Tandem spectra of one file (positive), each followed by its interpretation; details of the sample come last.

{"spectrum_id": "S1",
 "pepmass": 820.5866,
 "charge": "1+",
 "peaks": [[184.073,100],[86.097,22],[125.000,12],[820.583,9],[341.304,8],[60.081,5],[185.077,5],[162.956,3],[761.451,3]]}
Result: Ion formula C47H83NO8P+; adduct and structure open. Likely class: Glycerophospholipids. Confidence 0.99. Retention time: 7.2 min.
Fragment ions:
820.583 C47H83NO8P+ precursor
341.304 C21H41O3+
184.073 C5H15NO4P+
125.000 C2H6O4P+
86.097 C5H12N+
60.081 C3H10N+

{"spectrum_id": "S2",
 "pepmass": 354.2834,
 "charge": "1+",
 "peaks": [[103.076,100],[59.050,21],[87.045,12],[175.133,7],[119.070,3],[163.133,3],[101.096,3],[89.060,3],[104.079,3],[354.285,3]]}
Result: C17H40NO6+; most likely C17H36O6 as [M+NH4]+. No structure assigned. Confidence 0.95. Retention time: 7.2 min.
Fragment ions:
354.285 C17H40NO6+ precursor
175.133 C9H19O3+ (C8H21NO3 lost)
103.076 C5H11O2+
87.045 C4H7O2+
59.050 C3H7O+
Possible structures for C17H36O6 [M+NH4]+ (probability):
CCCCOCCOCCOCOCCOCCOCCCC 42%
not listed 58%

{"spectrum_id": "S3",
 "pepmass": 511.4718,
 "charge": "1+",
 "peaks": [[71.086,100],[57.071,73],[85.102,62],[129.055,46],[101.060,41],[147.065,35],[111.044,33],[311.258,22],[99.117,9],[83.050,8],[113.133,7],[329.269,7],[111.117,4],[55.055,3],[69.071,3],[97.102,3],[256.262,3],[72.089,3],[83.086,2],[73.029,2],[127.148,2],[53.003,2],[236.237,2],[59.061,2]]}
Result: Ion formula C32H63O4+; adduct and structure open. Confidence 0.99. Retention time: 7.1 min.
Fragment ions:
329.269 C19H37O4+ (C13H26 lost)
311.258 C19H35O3+
147.065 C6H11O4+
129.055 C6H9O3+
113.133 C8H17+
111.044 C6H7O2+
101.060 C5H9O2+
99.117 C7H15+
85.102 C6H13+
83.050 C5H7O+
71.086 C5H11+
57.071 C4H9+

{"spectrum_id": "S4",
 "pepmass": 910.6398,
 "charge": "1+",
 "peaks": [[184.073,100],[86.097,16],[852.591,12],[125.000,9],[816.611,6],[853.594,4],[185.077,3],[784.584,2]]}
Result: No annotation. Retention time: 7.1 min.

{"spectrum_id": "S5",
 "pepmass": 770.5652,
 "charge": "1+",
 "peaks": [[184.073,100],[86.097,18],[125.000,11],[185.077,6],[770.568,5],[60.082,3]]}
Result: Ion formula C43H81NO8P+; adduct and structure open. Confidence 1.00. Retention time: 7.1 min.
Fragment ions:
770.568 C43H81NO8P+ precursor
184.073 C5H15NO4P+
125.000 C2H6O4P+
86.097 C5H12N+

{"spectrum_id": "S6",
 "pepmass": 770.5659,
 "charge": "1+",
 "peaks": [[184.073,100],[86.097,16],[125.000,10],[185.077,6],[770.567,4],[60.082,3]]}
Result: Ion formula C43H81NO8P+; adduct and structure open. Confidence 1.00. Retention time: 7.0 min.
Fragment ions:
770.567 C43H81NO8P+ precursor
184.073 C5H15NO4P+
125.000 C2H6O4P+
86.097 C5H12N+

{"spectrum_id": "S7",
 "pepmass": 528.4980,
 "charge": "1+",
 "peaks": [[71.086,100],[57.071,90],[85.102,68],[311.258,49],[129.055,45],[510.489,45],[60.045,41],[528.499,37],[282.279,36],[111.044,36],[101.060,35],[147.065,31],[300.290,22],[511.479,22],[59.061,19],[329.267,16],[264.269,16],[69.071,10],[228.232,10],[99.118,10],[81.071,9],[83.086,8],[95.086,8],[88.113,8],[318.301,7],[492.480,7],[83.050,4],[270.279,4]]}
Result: Ion formula C32H66NO4+; adduct and structure open. Likely class: Fatty Acyls. Confidence 1.00. Retention time: 7.0 min.
Fragment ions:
528.499 C32H66NO4+ precursor
510.489 C32H64NO3+ (H2O lost)
492.480 C32H62NO2+ (2 H2O lost)
318.301 C18H40NO3+
300.290 C18H38NO2+
282.279 C18H36NO+
270.279 C17H36NO+
264.269 C18H34N+
228.232 C14H30NO+
147.065 C6H11O4+
129.055 C6H9O3+
111.044 C6H7O2+
101.060 C5H9O2+
99.118 C7H15+
95.086 C7H11+
85.102 C6H13+
83.086 C6H11+
83.050 C5H7O+
81.071 C6H9+
71.086 C5H11+
69.071 C5H9+
57.071 C4H9+

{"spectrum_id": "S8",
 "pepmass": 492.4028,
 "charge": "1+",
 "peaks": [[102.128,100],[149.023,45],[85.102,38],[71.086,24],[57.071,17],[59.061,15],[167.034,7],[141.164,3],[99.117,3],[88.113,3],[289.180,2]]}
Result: Ion formula C30H54NO4+; adduct and structure open. Confidence 0.97. Retention time: 7.0 min.
Fragment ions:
167.034 C8H7O4+
149.023 C8H5O3+
85.102 C6H13+
71.086 C5H11+
57.071 C4H9+

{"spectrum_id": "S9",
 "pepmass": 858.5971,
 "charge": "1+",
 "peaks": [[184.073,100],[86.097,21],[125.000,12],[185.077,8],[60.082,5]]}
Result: phosphatidylcholine; PC 42:8; C50H84NO8P; [M+H]+. Retention time: 7.0 min.
Fragment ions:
184.073 C5H15NO4P+
125.000 C2H6O4P+
86.097 C5H12N+
60.082 C3H10N+

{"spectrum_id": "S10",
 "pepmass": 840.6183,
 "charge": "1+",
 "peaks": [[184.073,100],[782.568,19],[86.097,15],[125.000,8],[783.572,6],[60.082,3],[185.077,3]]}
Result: No confident match or formula. Retention time: 7.2 min.

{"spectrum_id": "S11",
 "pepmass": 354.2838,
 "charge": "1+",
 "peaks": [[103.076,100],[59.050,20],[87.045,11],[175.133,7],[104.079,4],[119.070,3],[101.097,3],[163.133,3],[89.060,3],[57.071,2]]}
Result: C17H40NO6+; most likely C17H36O6 as [M+NH4]+. No structure assigned. Confidence 0.95. Retention time: 7.1 min.
Fragment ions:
175.133 C9H19O3+ (C8H21NO3 lost)
103.076 C5H11O2+
87.045 C4H7O2+
59.050 C3H7O+
Possible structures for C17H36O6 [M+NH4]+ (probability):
CCCCOCCOCCOCOCCOCCOCCCC 42%
not listed 58%

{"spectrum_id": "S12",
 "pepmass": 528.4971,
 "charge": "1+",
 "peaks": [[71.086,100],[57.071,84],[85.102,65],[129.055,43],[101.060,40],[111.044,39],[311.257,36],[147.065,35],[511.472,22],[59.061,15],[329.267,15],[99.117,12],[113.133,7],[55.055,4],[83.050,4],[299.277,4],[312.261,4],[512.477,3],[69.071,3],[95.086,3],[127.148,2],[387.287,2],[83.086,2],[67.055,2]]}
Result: C32H66NO4+; most likely C32H62O4 as [M+NH4]+. No structure assigned. Confidence 0.99. Retention time: 7.1 min.
Fragment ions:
511.472 C32H63O4+ (NH3 lost)
147.065 C6H11O4+
129.055 C6H9O3+
113.133 C8H17+
111.044 C6H7O2+
101.060 C5H9O2+
99.117 C7H15+
85.102 C6H13+
71.086 C5H11+
57.071 C4H9+
Possible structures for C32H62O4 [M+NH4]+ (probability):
bis(11-methyldodecyl) hexanedioate, CC(C)CCCCCCCCCCOC(=O)CCCCC(=O)OCCCCCCCCCCC(C)C 23%
ditridecyl hexanedioate, CCCCCCCCCCCCCOC(=O)CCCCC(=O)OCCCCCCCCCCCCC 6%
bis(3-butylnonyl) hexanedioate, CCCCCCC(CCCC)CCOC(=O)CCCCC(=O)OCCC(CCCC)CCCCCC 5%
not listed 66%

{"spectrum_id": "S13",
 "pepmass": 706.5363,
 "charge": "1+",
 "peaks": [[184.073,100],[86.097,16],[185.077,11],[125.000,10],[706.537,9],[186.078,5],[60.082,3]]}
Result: Fragments are those of a phosphatidylcholine. Mass fits PC 30:0, C38H76NO8P, as [M+H]+. Retention time: 7.1 min.
Fragment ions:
706.537 C38H77NO8P+ precursor
184.073 C5H15NO4P+
125.000 C2H6O4P+
86.097 C5H12N+

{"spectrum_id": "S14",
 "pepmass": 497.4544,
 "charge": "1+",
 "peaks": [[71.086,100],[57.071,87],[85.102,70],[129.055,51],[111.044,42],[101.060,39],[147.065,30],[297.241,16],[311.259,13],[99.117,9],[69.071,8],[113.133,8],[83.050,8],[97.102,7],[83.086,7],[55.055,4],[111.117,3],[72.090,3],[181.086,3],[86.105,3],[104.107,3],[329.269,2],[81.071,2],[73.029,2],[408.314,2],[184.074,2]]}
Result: Ion formula C31H61O4+; adduct and structure open. Likely class: Fatty Acyls. Confidence 0.99. Retention time: 7.2 min.
Fragment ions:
311.259 C19H35O3+ (C12H26O lost)
147.065 C6H11O4+
129.055 C6H9O3+
113.133 C8H17+
111.044 C6H7O2+
101.060 C5H9O2+
99.117 C7H15+
97.102 C7H13+
85.102 C6H13+
83.086 C6H11+
83.050 C5H7O+
71.086 C5H11+
69.071 C5H9+
57.071 C4H9+

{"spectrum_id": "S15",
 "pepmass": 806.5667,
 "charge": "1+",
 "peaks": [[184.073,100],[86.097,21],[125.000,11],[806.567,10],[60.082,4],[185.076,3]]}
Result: Lipid: PC 38:6 (C46H80NO8P, [M+H]+). Retention time: 6.9 min.
Fragment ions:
806.567 C46H81NO8P+ precursor
184.073 C5H15NO4P+
125.000 C2H6O4P+
86.097 C5H12N+
60.082 C3H10N+

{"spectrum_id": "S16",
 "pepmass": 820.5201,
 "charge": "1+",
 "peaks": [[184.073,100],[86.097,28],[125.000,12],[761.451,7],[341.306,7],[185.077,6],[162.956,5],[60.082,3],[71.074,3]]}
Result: No annotation. Retention time: 7.2 min.

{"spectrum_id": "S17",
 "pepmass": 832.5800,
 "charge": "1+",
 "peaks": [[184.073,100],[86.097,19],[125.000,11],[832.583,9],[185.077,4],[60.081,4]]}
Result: Level 3: PC 40:7 | C48H82NO8P | [M+H]+. Retention time: 7.2 min.
Fragment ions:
832.583 C48H83NO8P+ precursor
184.073 C5H15NO4P+
125.000 C2H6O4P+
86.097 C5H12N+

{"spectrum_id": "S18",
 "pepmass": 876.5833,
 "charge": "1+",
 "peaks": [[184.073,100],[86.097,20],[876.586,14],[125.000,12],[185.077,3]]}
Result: No confident match or formula. Retention time: 7.2 min.

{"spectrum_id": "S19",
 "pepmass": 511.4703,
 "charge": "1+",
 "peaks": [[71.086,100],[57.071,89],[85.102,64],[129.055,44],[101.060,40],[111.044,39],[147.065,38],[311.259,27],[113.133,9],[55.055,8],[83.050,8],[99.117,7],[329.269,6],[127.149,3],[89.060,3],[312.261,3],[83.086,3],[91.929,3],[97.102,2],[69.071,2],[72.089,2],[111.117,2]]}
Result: Ion formula C32H63O4+; adduct and structure open. Confidence 0.98. Retention time: 6.9 min.
Fragment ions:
329.269 C19H37O4+ (C13H26 lost)
311.259 C19H35O3+
147.065 C6H11O4+
129.055 C6H9O3+
113.133 C8H17+
111.044 C6H7O2+
101.060 C5H9O2+
99.117 C7H15+
85.102 C6H13+
83.050 C5H7O+
71.086 C5H11+
57.071 C4H9+
55.055 C4H7+

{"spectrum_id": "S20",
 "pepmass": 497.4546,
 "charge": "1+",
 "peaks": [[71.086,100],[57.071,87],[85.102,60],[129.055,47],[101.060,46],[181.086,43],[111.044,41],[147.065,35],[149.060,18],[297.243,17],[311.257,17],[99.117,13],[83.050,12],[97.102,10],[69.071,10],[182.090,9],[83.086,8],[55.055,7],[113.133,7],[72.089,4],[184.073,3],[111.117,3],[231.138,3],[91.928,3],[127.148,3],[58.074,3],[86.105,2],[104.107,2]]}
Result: Ion formula probably C31H61O4+. Confidence 0.74. Retention time: 7.0 min.
Fragment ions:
297.243 C18H33O3+
147.065 C6H11O4+
129.055 C6H9O3+
113.133 C8H17+
111.044 C6H7O2+
101.060 C5H9O2+
99.117 C7H15+
97.102 C7H13+
85.102 C6H13+
83.086 C6H11+
83.050 C5H7O+
71.086 C5H11+
69.071 C5H9+
57.071 C4H9+
55.055 C4H7+

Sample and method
Organism or sample type: Homo sapiens
Preparation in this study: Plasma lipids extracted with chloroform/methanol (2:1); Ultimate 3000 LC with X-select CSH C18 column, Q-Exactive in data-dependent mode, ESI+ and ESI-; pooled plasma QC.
Material: plasma
Extract: chloroform/methanol (2:1)
Project: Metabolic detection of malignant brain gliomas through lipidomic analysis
